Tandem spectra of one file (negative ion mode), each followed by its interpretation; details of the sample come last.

{"spectrum": "S1", "precursor_mz": 309.1859, "z": "1-", "ions": [[309.1860, 9999, "precursor"], [279.1392, 1898, "C19H19O2- (loss of C2H6)"], [171.0815, 586, "C12H11O-"], [222.0685, 235], [293.1552, 200, "C20H21O2- (loss of CH4)"], [169.1028, 117, "C13H13-"], [252.1162, 105], [159.0817, 101, "C11H11O-"], [143.0871, 99, "C11H11-"], [211.1133, 77, "C15H15O- (loss of C6H10O)"], [265.1965, 70, "C20H25- (loss of CO2)"], [137.0969, 68, "C9H13O-"], [218.0307, 53]]}
Assignment: C21H26O2, seen as [M-H]-. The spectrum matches Cannabinol, CCCCCc1cc(O)c2c(c1)OC(C)(C)c1ccc(C)cc1-2 (MSI level 2). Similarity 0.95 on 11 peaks.

{"spectrum": "S2", "precursor_mz": 221.1180, "z": "1-", "ions": [[177.1286, 9999, "C12H17O- (loss of CO2)"], [221.1172, 1903, "precursor"], [133.0641, 301], [123.0435, 226], [201.0892, 119]]}
Assignment: Likely formula C13H18O3 ([M-H]-, ion C13H17O3-). Confidence 0.96.
Structure candidates for C13H18O3 [M-H]-, most likely first: 2-Hydroxyibuprofen, CC(C(=O)O)c1ccc(CC(C)(C)O)cc1 0.20; 4-hydroxy-3,5-dipropylbenzoic acid, CCCc1cc(C(=O)O)cc(CCC)c1O 0.03; none of these 0.77

{"spectrum": "S3", "precursor_mz": 307.0981, "z": "1-", "ions": [[307.0983, 9999, "precursor"], [161.0247, 6396, "C9H5O3-"], [250.0639, 4318, "C16H10O3-•"], [117.0344, 1150, "C8H5O-"], [223.0765, 230], [206.0735, 134], [130.0416, 119], [118.0388, 104], [133.0659, 65]]}
Assignment: Likely formula C19H16O4 ([M-H]-, ion C19H15O4-). Confidence 0.99.

{"spectrum": "S4", "precursor_mz": 252.0447, "z": "1-", "ions": [[156.0119, 9999, "C6H6NO2S- (loss of C4H4N2O)"], [252.0461, 1992, "precursor"], [92.0502, 1241, "C6H6N-"], [157.0152, 1135], [160.0393, 918]]}
Assignment: Likely formula C10H11N3O3S ([M-H]-, ion C10H10N3O3S-). Confidence 0.99.

{"spectrum": "S5", "precursor_mz": 285.0106, "z": "1-", "ions": [[285.0103, 9999, "precursor"], [204.9837, 9574, "C6H6ClN2O2S- (loss of C5H4O)"], [206.9807, 3774, "C9H4ClN2S- (loss of C2H6O3)"], [77.9650, 2210], [126.0108, 1882], [206.0365, 994], [205.9875, 851], [144.0454, 746, "C9H6NO-"], [128.0085, 524], [121.0404, 512, "C6H5N2O-"], [249.0350, 271], [185.0703, 268], [207.9841, 178], [208.0291, 160]]}
Assignment: Likely formula C11H11ClN2O3S ([M-H]-, ion C11H10ClN2O3S-). Confidence 0.99.
Structure candidates for C11H11ClN2O3S [M-H]-, most likely first: C#CCCC(=O)Nc1ccc(S(N)(=O)=O)c(Cl)c1 (in silico) 0.11; 2-chloro-4-(furan-2-ylmethylamino)benzenesulfonamide, NS(=O)(=O)c1ccc(NCc2ccco2)cc1Cl 0.10; none of these 0.79

{"spectrum": "S6", "precursor_mz": 229.1807, "z": "1-", "ions": [[183.1753, 9999, "C12H23O- (loss of CH2O2)"], [185.1909, 4021, "C12H25O- (loss of CO2)"], [181.1599, 457, "C12H21O- (loss of CH4O2)"], [229.1806, 426, "precursor"], [183.0107, 245], [96.9604, 206], [209.1889, 108]]}
Assignment: Ion formula C13H25O3-; adduct and structure open. Confidence 0.99.

{"spectrum": "S7", "precursor_mz": 263.0569, "z": "1-", "ions": [[187.0767, 9999], [125.0602, 7070], [172.0533, 5322, "C11H8O2-•"], [159.0446, 2707, "C10H7O2-"], [121.0648, 1826], [107.0500, 879, "C7H7O-"], [137.0624, 699], [159.0826, 511], [173.0938, 503], [249.1426, 476], [171.0820, 454], [171.0449, 429, "C11H7O2- (loss of C2H4O4)"], [123.0447, 366], [133.0636, 355]]}
Assignment: Ion formula probably C13H11O6-. Confidence 0.69.

{"spectrum": "S8", "precursor_mz": 295.9570, "z": "1-", "ions": [[295.9576, 9999, "precursor"], [204.9851, 6005, "C6H6ClN2O2S- (loss of CHNO2S)"], [268.9455, 5327, "C6H6ClN2O4S2- (loss of HCN)"], [91.0034, 3701, "C2H3O4-"], [77.9656, 2778], [206.9831, 2058], [270.9435, 1999], [126.0114, 1366, "C6H5ClN-"], [121.0385, 354]]}
Assignment: [M-H]- of C7H8ClN3O4S2: Hydrochlorothiazide, NS(=O)(=O)c1cc2c(cc1Cl)NCNS2(=O)=O. Confidence 0.97.
Structure candidates for C7H8ClN3O4S2 [M-H]-, most likely first: Hydrochlorothiazide, NS(=O)(=O)c1cc2c(cc1Cl)NCNS2(=O)=O 0.97; none of these 0.03
